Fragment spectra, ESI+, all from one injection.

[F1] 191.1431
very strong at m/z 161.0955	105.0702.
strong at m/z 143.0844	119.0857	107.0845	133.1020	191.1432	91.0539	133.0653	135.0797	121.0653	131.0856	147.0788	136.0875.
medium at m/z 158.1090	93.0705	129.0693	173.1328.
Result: Ion formula C13H19O+; adduct and structure open. Confidence 1.00. Retention 4.0 min.
Fragment ions: 91.0539: C7H7+ (C6H12O lost) | 93.0705: C7H9+ (C6H10O lost) | 105.0702: C8H9+ (C5H10O lost) | 119.0857: C9H11+ (C4H8O lost) | 121.0653: C8H9O+ (C5H10 lost) | 129.0693: C10H9+ (C3H10O lost) | 131.0856: C10H11+ (C3H8O lost) | 133.0653: C9H9O+ (C4H10 lost) | 133.1020: C10H13+ (C3H6O lost) | 135.0797: C9H11O+ (C4H8 lost) | 136.0875: C9H12O+• | 158.1090: C12H14+• | 161.0955: C11H13O+ (C2H6 lost) | 173.1328: C13H17+ (H2O lost) | 191.1432: C13H19O+ (precursor)

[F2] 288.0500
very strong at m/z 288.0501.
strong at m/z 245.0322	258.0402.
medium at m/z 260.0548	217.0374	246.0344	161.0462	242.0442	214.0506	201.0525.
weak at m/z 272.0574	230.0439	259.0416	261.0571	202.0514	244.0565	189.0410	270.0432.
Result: Ion formula C14H10NO6+; adduct and structure open. Confidence 0.98. Retention 4.3 min.
Chance of each structure for C14H9NO6 [M+H]+: 0.07 COc1cccc2c1oc(=O)c1[nH]c(C(=O)O)cc(=O)c12 | 0.05 COc1cccc2c1[nH]c(=O)c1c(=O)cc(C(=O)O)oc12 | 0.88 none of these
Fragment ions: 161.0462: C9H7NO2+• | 214.0506: C12H8NO3+ (C2H2O3 lost) | 217.0374: C11H7NO4+• | 230.0439: C12H8NO4+ (C2H2O2 lost) | 242.0442: C13H8NO4+ (CH2O2 lost) | 245.0322: C12H7NO5+• | 258.0402: C13H8NO5+ (CH2O lost) | 260.0548: C13H10NO5+ (CO lost) | 288.0501: C14H10NO6+ (precursor)

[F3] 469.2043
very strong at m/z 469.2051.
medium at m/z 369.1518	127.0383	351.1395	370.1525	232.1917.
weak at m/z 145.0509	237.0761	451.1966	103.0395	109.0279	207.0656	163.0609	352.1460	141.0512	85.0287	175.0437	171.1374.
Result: Likely formula C21H34O10 ([M+Na]+, ion C21H34NaO10+). Confidence 0.92. Retention 4.5 min.
Fragment ions: 85.0287: C4H5O2+ | 103.0395: C4H7O3+ | 109.0279: C6H5O2+ | 127.0383: C6H7O3+ | 141.0512: C5H10NaO3+ | 163.0609: C6H11O5+ | 171.1374: C10H19O2+ | 207.0656: C11H11O4+ | 237.0761: C12H13O5+ | 369.1518: C16H26NaO8+ (C5H8O2 lost) | 469.2051: C21H34NaO10+ (precursor)

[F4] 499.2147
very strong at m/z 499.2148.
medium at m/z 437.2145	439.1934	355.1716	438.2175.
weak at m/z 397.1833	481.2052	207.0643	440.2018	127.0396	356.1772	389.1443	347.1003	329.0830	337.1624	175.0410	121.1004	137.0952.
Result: Likely formula C22H36O11 ([M+Na]+, ion C22H36NaO11+). Likely class: Saccharolipids. Confidence 0.98. Retention 4.4 min.
Chance of each structure for C22H36O11 [M+Na]+: 0.21 CC(O)(CC(=O)O)CC(=O)OCC1OC(OC2CC3C(O)CC2(C)C3(C)C)C(O)C(O)C1O | 0.79 none of these
Fragment ions: 127.0396: C6H7O3+ | 207.0643: C11H11O4+ | 337.1624: C16H26NaO6+ (C6H10O5 lost) | 355.1716: C16H28NaO7+ (C6H8O4 lost) | 389.1443: C17H25O10+ (C5H11NaO lost) | 397.1833: C18H30NaO8+ (C4H6O3 lost) | 437.2145: C21H34NaO8+ (CH2O3 lost) | 439.1934: C20H32NaO9+ (C2H4O2 lost) | 440.2018: C20H33NaO9+• | 481.2052: C22H34NaO10+ (H2O lost)

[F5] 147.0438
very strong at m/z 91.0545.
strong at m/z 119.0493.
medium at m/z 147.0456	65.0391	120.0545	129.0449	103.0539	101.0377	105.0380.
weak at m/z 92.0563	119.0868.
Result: Ion formula C9H7O2+; adduct and structure open. Possibly formed in the source. Confidence 1.00. Retention 4.2 min.
Fragment ions: 65.0391: C5H5+ (C4H2O2 lost) | 91.0545: C7H7+ (C2O2 lost) | 101.0377: C8H5+ (CH2O2 lost) | 103.0539: C8H7+ (CO2 lost) | 119.0493: C8H7O+ (CO lost) | 147.0456: C9H7O2+ (precursor)

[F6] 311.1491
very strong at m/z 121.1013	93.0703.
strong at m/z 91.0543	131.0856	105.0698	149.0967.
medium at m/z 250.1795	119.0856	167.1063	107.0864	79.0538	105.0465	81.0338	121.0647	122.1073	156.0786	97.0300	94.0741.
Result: Ion formula C16H23O6+; adduct and structure open. Confidence 1.00. Retention 4.5 min.
Fragment ions: 79.0538: C6H7+ | 81.0338: C5H5O+ | 91.0543: C7H7+ | 93.0703: C7H9+ | 105.0698: C8H9+ | 107.0864: C8H11+ | 119.0856: C9H11+ (C7H12O6 lost) | 121.0647: C8H9O+ (C8H14O5 lost) | 121.1013: C9H13+ (C7H10O6 lost) | 131.0856: C10H11+ (C6H12O6 lost) | 149.0967: C10H13O+ (C6H10O5 lost) | 167.1063: C10H15O2+ (C6H8O4 lost)

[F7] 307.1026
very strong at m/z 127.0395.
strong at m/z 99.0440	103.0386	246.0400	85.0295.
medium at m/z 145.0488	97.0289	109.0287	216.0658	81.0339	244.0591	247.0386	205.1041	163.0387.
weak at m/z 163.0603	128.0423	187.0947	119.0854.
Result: Ion formula C12H19O9+; adduct and structure open. Confidence 0.98. Retention 4.0 min.
Chance of each structure: 0.30 CC(O)(CC(=O)O)CC(=O)OCC1OC(O)C(O)C(O)C1O as [M+H-H2O]+ | 0.18 CC(O)(CC(=O)O)CC(=O)OC(=O)CC(C)(O)CC(=O)O as [M+H]+ | 0.05 CC(O)(CC(=O)O)CC(=O)OC(C)(CC(=O)O)CC(=O)O as [M+H]+ | 0.47 none of these
Fragment ions: 81.0339: C5H5O+ | 97.0289: C5H5O2+ | 99.0440: C5H7O2+ | 103.0386: C4H7O3+ | 109.0287: C6H5O2+ (C6H14O7 lost) | 127.0395: C6H7O3+ (C6H12O6 lost) | 145.0488: C6H9O4+ (C6H10O5 lost) | 163.0387: C9H7O3+ (C3H12O6 lost) | 163.0603: C6H11O5+ (C6H8O4 lost)

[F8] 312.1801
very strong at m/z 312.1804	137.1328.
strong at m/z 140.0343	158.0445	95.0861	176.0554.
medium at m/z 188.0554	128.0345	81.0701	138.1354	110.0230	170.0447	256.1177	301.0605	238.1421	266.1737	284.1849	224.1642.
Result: Likely formula C16H25NO5 ([M+H]+, ion C16H26NO5+). Confidence 0.75. Retention 3.9 min.
Fragment ions: 81.0701: C6H9+ | 95.0861: C7H11+ | 110.0230: C5H4NO2+ | 128.0345: C5H6NO3+ (C11H20O2 lost) | 137.1328: C10H17+ (C6H9NO5 lost) | 140.0343: C6H6NO3+ (C10H20O2 lost) | 158.0445: C6H8NO4+ (C10H18O lost) | 170.0447: C7H8NO4+ (C9H18O lost) | 176.0554: C6H10NO5+ (C10H16 lost) | 188.0554: C7H10NO5+ (C9H16 lost) | 224.1642: C13H22NO2+ (C3H4O3 lost) | 256.1177: C12H18NO5+ (C4H8 lost) | 284.1849: C15H26NO4+ (CO lost) | 312.1804: C16H26NO5+ (precursor)

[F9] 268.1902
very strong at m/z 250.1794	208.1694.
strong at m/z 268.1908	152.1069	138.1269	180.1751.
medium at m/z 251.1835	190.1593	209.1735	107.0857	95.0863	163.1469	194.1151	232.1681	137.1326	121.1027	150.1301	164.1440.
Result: Likely formula C15H25NO3 ([M+H]+, ion C15H26NO3+). Confidence 0.94. Retention 4.4 min.
Fragment ions: 95.0863: C7H11+ (C8H15NO3 lost) | 107.0857: C8H11+ (C7H15NO3 lost) | 137.1326: C10H17+ (C5H9NO3 lost) | 138.1269: C9H16N+ (C6H10O3 lost) | 152.1069: C9H14NO+ (C6H12O2 lost) | 164.1440: C11H18N+ (C4H8O3 lost) | 180.1751: C12H22N+ (C3H4O3 lost) | 190.1593: C13H20N+ (C2H6O3 lost) | 208.1694: C13H22NO+ (C2H4O2 lost) | 250.1794: C15H24NO2+ (H2O lost) | 268.1908: C15H26NO3+ (precursor)

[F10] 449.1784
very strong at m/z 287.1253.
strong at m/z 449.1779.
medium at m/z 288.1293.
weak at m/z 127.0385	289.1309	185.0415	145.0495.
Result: Likely formula C21H30O9 ([M+Na]+, ion C21H30NaO9+). Confidence 0.93. Retention 3.8 min.
Fragment ions: 287.1253: C15H20NaO4+ (C6H10O5 lost) | 449.1779: C21H30NaO9+ (precursor)

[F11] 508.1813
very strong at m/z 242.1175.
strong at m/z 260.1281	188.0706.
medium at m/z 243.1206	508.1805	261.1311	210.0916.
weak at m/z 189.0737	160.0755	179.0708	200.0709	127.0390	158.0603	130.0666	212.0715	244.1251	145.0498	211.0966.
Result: Ion formula C24H30NO11+; adduct and structure open. Likely class: Quinolines and derivatives. Confidence 0.92. Retention 3.9 min.
Fragment ions: 160.0755: C10H10NO+ | 179.0708: C10H11O3+ | 188.0706: C11H10NO2+ | 210.0916: C14H12NO+ | 242.1175: C15H16NO2+ | 260.1281: C15H18NO3+ | 508.1805: C24H30NO11+ (precursor)

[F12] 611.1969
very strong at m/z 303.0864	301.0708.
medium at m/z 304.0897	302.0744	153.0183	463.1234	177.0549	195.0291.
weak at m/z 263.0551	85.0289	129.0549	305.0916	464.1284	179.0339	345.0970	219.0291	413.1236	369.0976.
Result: Tentative: Hesperidin (C28H34O15, [M+H]+), COc1ccc(C2CC(=O)c3c(O)cc(OC4OC(COC5OC(C)C(O)C(O)C5O)C(O)C(O)C4O)cc3O2)cc1O, or a close isomer. Ambiguous: Neohesperidin (COc1ccc(C2CC(=O)c3c(O)cc(OC4OC(CO)C(O)C(O)C4OC4OC(C)C(O)C(O)C4O)cc3O2)cc1O) fits too. Compound class: Phenylpropanoids and polyketides / Flavonoids. Retention 4.1 min.
Fragment ions: 85.0289: C4H5O2+ | 129.0549: C6H9O3+ | 153.0183: C7H5O4+ | 177.0549: C10H9O3+ | 179.0339: C9H7O4+ | 195.0291: C9H7O5+ | 219.0291: C11H7O5+ | 263.0551: C13H11O6+ | 301.0708: C16H13O6+ | 303.0864: C16H15O6+ | 345.0970: C18H17O7+ | 369.0976: C20H17O7+ | 413.1236: C22H21O8+ (C6H14O7 lost)

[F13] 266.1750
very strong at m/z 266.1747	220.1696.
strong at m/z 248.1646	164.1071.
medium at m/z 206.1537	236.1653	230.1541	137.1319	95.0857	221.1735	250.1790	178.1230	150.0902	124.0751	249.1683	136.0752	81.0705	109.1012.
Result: Ion formula C15H24NO3+; adduct and structure open. Confidence 1.00. Retention 4.0 min.
Fragment ions: 81.0705: C6H9+ (C9H15NO3 lost) | 95.0857: C7H11+ (C8H13NO3 lost) | 109.1012: C8H13+ (C7H11NO3 lost) | 124.0751: C7H10NO+ (C8H14O2 lost) | 136.0752: C8H10NO+ (C7H14O2 lost) | 137.1319: C10H17+ (C5H7NO3 lost) | 164.1071: C10H14NO+ (C5H10O2 lost) | 178.1230: C11H16NO+ (C4H8O2 lost) | 206.1537: C13H20NO+ (C2H4O2 lost) | 220.1696: C14H22NO+ (CH2O2 lost) | 230.1541: C15H20NO+ (2 H2O lost) | 236.1653: C14H22NO2+ (CH2O lost) | 248.1646: C15H22NO2+ (H2O lost) | 266.1747: C15H24NO3+ (precursor)

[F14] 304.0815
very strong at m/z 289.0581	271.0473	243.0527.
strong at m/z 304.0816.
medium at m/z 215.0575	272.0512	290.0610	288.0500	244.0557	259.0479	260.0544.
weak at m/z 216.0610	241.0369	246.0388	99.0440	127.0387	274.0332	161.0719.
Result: Likely formula C15H13NO6 ([M+H]+, ion C15H14NO6+). Likely class: Quinolines and derivatives. Confidence 1.00. Retention 4.3 min.
Fragment ions: 215.0575: C12H9NO3+• | 243.0527: C13H9NO4+• | 260.0544: C13H10NO5+ (C2H4O lost) | 271.0473: C14H9NO5+• | 288.0500: C14H10NO6+ (CH4 lost) | 289.0581: C14H11NO6+• | 304.0816: C15H14NO6+ (precursor)

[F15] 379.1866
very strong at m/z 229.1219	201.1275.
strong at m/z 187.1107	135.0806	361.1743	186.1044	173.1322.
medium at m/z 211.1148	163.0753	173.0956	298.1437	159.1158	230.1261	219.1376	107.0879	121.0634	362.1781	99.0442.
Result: Likely formula C19H26N2O6 ([M+H]+, ion C19H27N2O6+). Confidence 0.91. Retention 3.7 min.
Chance of each structure for C19H26N2O6 [M+H]+: 0.41 CC(C=CC1(O)C(C)=CC(=O)CC1(C)C)=CC(=O)NC(CC(N)=O)C(=O)O | 0.59 none of these
Fragment ions: 99.0442: C5H7O2+ | 135.0806: C9H11O+ | 159.1158: C12H15+ | 163.0753: C10H11O2+ | 173.0956: C12H13O+ | 173.1322: C13H17+ | 186.1044: C13H14O+• | 187.1107: C13H15O+ (C6H12N2O5 lost) | 201.1275: C14H17O+ (C5H10N2O5 lost) | 219.1376: C14H19O2+ (C5H8N2O4 lost) | 229.1219: C15H17O2+ (C4H10N2O4 lost) | 298.1437: C18H20NO3+ (CH7NO3 lost)

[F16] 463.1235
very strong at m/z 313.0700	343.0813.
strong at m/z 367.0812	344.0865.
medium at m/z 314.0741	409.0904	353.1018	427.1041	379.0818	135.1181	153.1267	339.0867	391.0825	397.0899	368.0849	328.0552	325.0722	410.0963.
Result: Ion formula C22H23O11+; adduct and structure open. Likely class: Flavonoids. Confidence 1.00. Retention 3.9 min.
Fragment ions: 153.1267: C10H17O+ | 313.0700: C17H13O6+ (C5H10O5 lost) | 339.0867: C19H15O6+ (C3H8O5 lost) | 343.0813: C18H15O7+ (C4H8O4 lost) | 353.1018: C20H17O6+ (C2H6O5 lost) | 367.0812: C20H15O7+ (C2H8O4 lost) | 379.0818: C21H15O7+ (CH8O4 lost) | 409.0904: C22H17O8+ (3 H2O lost)

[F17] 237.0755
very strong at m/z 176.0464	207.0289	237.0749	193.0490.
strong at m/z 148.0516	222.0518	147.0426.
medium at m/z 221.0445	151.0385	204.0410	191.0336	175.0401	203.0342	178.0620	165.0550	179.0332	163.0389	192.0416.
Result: Ion formula C12H13O5+; adduct and structure open. Confidence 1.00. Retention 4.5 min.
Fragment ions: 148.0516: C9H8O2+• | 151.0385: C8H7O3+ (C4H6O2 lost) | 163.0389: C9H7O3+ (C3H6O2 lost) | 165.0550: C9H9O3+ (C3H4O2 lost) | 176.0464: C10H8O3+• | 178.0620: C10H10O3+• | 179.0332: C9H7O4+ (C3H6O lost) | 191.0336: C10H7O4+ (C2H6O lost) | 192.0416: C10H8O4+• | 193.0490: C10H9O4+ (C2H4O lost) | 203.0342: C11H7O4+ (CH6O lost) | 204.0410: C11H8O4+• | 207.0289: C10H7O5+ (C2H6 lost) | 221.0445: C11H9O5+ (CH4 lost) | 222.0518: C11H10O5+• | 237.0749: C12H13O5+ (precursor)

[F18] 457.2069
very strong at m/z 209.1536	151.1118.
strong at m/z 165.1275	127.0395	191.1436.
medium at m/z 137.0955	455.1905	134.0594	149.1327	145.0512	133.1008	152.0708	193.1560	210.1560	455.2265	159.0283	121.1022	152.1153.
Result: Likely formula C22H32O10 ([M+H]+, ion C22H33O10+). Likely class: Fatty Acyls. Confidence 0.94. Retention 4.2 min.
Chance of each structure for C22H32O10 [M+H]+: 0.15 CC1=CC(=O)CC(C)(C)C1C=CC(C)OC1OC(COC(=O)CC(=O)O)C(O)C(O)C1O (in silico) | 0.85 none of these
Fragment ions: 127.0395: C6H7O3+ | 133.1008: C10H13+ | 137.0955: C9H13O+ | 149.1327: C11H17+ | 151.1118: C10H15O+ | 159.0283: C6H7O5+ | 165.1275: C11H17O+ | 191.1436: C13H19O+ | 209.1536: C13H21O2+

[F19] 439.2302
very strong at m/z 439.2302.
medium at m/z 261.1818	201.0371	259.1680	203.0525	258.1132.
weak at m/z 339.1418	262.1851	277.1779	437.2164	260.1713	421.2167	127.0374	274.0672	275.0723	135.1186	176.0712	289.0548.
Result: Likely formula C21H36O8 ([M+Na]+, ion C21H36NaO8+). Confidence 0.94. Retention 4.1 min.
Fragment ions: 127.0374: C4H8NaO3+ | 201.0371: C6H10NaO6+ | 203.0525: C6H12NaO6+ | 261.1818: C15H26NaO2+ (C6H10O6 lost) | 277.1779: C15H26NaO3+ (C6H10O5 lost) | 339.1418: C15H24NaO7+ (C6H12O lost) | 439.2302: C21H36NaO8+ (precursor)

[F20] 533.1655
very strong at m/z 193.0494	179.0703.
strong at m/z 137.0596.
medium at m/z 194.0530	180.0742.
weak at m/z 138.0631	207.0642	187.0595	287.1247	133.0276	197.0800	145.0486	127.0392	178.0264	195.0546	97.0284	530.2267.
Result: Ion formula C26H29O12+; adduct and structure open. Likely class: Coumarins and derivatives. Confidence 0.99. Retention 4.1 min.
Fragment ions: 137.0596: C8H9O2+ | 179.0703: C10H11O3+ | 193.0494: C10H9O4+

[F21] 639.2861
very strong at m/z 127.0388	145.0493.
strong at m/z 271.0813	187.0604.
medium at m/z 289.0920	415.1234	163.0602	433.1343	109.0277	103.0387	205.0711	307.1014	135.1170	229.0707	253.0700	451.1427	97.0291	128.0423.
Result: Likely formula C28H46O16 ([M+H]+, ion C28H47O16+). Likely class: Saccharolipids. Confidence 0.97. Retention 4.2 min.
Fragment ions: 97.0291: C5H5O2+ | 103.0387: C4H7O3+ | 109.0277: C6H5O2+ | 127.0388: C6H7O3+ | 135.1170: C10H15+ | 145.0493: C6H9O4+ | 163.0602: C6H11O5+ | 187.0604: C8H11O5+ | 205.0711: C8H13O6+ | 229.0707: C10H13O6+ | 253.0700: C12H13O6+ | 271.0813: C12H15O7+ | 289.0920: C12H17O8+ | 307.1014: C12H19O9+ | 433.1343: C18H25O12+

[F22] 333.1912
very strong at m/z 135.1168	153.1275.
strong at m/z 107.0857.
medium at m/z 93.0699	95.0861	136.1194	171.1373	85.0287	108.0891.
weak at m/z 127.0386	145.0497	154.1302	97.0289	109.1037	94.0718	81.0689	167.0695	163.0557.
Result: Likely formula C16H28O7 ([M+H]+, ion C16H29O7+). Likely class: Prenol lipids. Confidence 0.89. Retention 4.0 min.
Fragment ions: 85.0287: C4H5O2+ | 93.0699: C7H9+ | 95.0861: C7H11+ | 107.0857: C8H11+ | 127.0386: C6H7O3+ | 135.1168: C10H15+ (C6H14O7 lost) | 145.0497: C6H9O4+ (C10H20O3 lost) | 153.1275: C10H17O+ (C6H12O6 lost) | 171.1373: C10H19O2+ (C6H10O5 lost)

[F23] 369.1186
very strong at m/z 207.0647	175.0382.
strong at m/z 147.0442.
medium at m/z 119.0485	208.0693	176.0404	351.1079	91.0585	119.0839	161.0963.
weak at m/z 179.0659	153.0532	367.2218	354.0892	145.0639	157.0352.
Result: Ion formula C17H21O9+; adduct and structure open. Likely class: Cinnamic acids and derivatives. Confidence 1.00. Retention 4.2 min.
Fragment ions: 119.0485: C8H7O+ | 145.0639: C10H9O+ | 147.0442: C9H7O2+ | 161.0963: C11H13O+ | 175.0382: C10H7O3+ (C7H14O6 lost) | 207.0647: C11H11O4+ (C6H10O5 lost) | 351.1079: C17H19O8+ (H2O lost)

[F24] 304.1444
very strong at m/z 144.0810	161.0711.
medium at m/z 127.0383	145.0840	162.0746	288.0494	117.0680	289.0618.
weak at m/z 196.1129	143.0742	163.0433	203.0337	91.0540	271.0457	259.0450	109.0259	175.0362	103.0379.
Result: Likely formula C19H17N3O ([M+H]+, ion C19H18N3O+). Confidence 0.95. Retention 4.3 min.
Chance of each structure for C19H17N3O [M+H]+: 0.29 3-[2-(1H-indol-3-yl)ethyl]-2-methylquinazolin-4-one, Cc1nc2ccccc2c(=O)n1CCc1c[nH]c2ccccc12 | 0.71 none of these
Fragment ions: 144.0810: C10H10N+ (C9H8N2O lost) | 161.0711: C9H9N2O+ (C10H9N lost) | 196.1129: C14H14N+ (C5H4N2O lost)

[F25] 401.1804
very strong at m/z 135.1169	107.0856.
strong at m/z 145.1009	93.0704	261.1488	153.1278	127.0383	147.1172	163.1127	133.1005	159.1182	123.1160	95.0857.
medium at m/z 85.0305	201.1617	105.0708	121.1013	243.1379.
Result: Ion formula C19H29O9+; adduct and structure open. Confidence 0.98. Retention 4.0 min.
Fragment ions: 93.0704: C7H9+ | 95.0857: C7H11+ | 107.0856: C8H11+ | 121.1013: C9H13+ | 123.1160: C9H15+ | 127.0383: C6H7O3+ | 133.1005: C10H13+ | 135.1169: C10H15+ | 145.1009: C11H13+ | 147.1172: C11H15+ | 153.1278: C10H17O+ | 243.1379: C16H19O2+ (C3H10O7 lost) | 261.1488: C16H21O3+ (C3H8O6 lost)

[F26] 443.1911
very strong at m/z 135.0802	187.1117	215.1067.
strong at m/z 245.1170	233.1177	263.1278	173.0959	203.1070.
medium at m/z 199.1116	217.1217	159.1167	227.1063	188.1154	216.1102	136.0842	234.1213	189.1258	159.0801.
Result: Likely formula C21H30O10 ([M+H]+, ion C21H31O10+). Likely class: Prenol lipids. Confidence 0.99. Retention 3.7 min.
Chance of each structure for C21H30O10 [M+H]+: 0.08 CC(C=CC1(O)C(C)=CC(=O)CC1(C)COC1OC(CO)C(O)C(O)C1O)=CC(=O)O | 0.05 CC(C=CC1(O)C(COC2OC(CO)C(O)C(O)C2O)=CC(=O)CC1(C)C)=CC(=O)O | 0.87 none of these
Fragment ions: 135.0802: C9H11O+ | 159.0801: C11H11O+ | 159.1167: C12H15+ | 173.0959: C12H13O+ | 187.1117: C13H15O+ | 199.1116: C14H15O+ | 203.1070: C13H15O2+ | 215.1067: C14H15O2+ | 217.1217: C14H17O2+ | 227.1063: C15H15O2+ | 233.1177: C14H17O3+ | 245.1170: C15H17O3+ (C6H14O7 lost) | 263.1278: C15H19O4+ (C6H12O6 lost)

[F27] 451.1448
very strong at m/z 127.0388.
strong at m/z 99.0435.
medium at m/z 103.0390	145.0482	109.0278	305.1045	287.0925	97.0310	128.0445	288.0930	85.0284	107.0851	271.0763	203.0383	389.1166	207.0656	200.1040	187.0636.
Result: Ion formula C18H27O13+; adduct and structure open. Confidence 1.00. Retention 4.5 min.
Fragment ions: 85.0284: C4H5O2+ | 99.0435: C5H7O2+ | 103.0390: C4H7O3+ | 107.0851: C8H11+ | 109.0278: C6H5O2+ | 127.0388: C6H7O3+ | 207.0656: C11H11O4+

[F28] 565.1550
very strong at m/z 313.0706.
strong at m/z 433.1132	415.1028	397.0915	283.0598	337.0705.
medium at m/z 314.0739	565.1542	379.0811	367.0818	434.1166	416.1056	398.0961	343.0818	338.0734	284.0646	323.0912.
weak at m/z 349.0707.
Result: Likely formula C26H28O14 ([M+H]+, ion C26H29O14+). Confidence 0.96. Retention 3.7 min.
Chance of each structure for C26H28O14 [M+H]+: 0.34 O=c1cc(-c2ccc(O)cc2)oc2c(C3OC(CO)C(O)C(O)C3OC3OCC(O)C(O)C3O)c(O)cc(O)c12 | 0.13 Isovitexin 2''-O-arabinoside, O=c1cc(-c2ccc(O)cc2)oc2cc(O)c(C3OC(CO)C(O)C(O)C3OC3OCC(O)C(O)C3O)c(O)c12 | 0.53 none of these
Fragment ions: 283.0598: C16H11O5+ | 313.0706: C17H13O6+ | 323.0912: C19H15O5+ | 337.0705: C19H13O6+ | 343.0818: C18H15O7+ | 367.0818: C20H15O7+ (C6H14O7 lost) | 397.0915: C21H17O8+ (C5H12O6 lost) | 415.1028: C21H19O9+ (C5H10O5 lost) | 433.1132: C21H21O10+ (C5H8O4 lost) | 565.1542: C26H29O14+ (precursor)

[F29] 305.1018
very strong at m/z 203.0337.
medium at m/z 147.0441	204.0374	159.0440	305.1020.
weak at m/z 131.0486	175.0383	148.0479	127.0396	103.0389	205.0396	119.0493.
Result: Neutral formula C16H16O6 ([M+H]+); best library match Oxypeucedanin, SMILES CC(C)(O)C(O)COc1c2ccoc2cc2oc(=O)ccc12. Belongs to Coumarins and derivatives. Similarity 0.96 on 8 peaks. Retention 4.6 min.
Fragment ions: 119.0493: C8H7O+ (C8H10O5 lost) | 131.0486: C9H7O+ (C7H10O5 lost) | 147.0441: C9H7O2+ (C7H10O4 lost) | 159.0440: C10H7O2+ (C6H10O4 lost) | 175.0383: C10H7O3+ (C6H10O3 lost) | 203.0337: C11H7O4+ (piece *Oc1c2ccoc2cc2oc(=O)ccc12) | 305.1020: C16H17O6+ (precursor)

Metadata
Source given for the study: food metagenome
Mass spectrometer: maXis
Material: food
Extract: ethanol-water
Method: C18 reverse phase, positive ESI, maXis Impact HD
Project: GFOP - Food - Plate1-26;28
Accession: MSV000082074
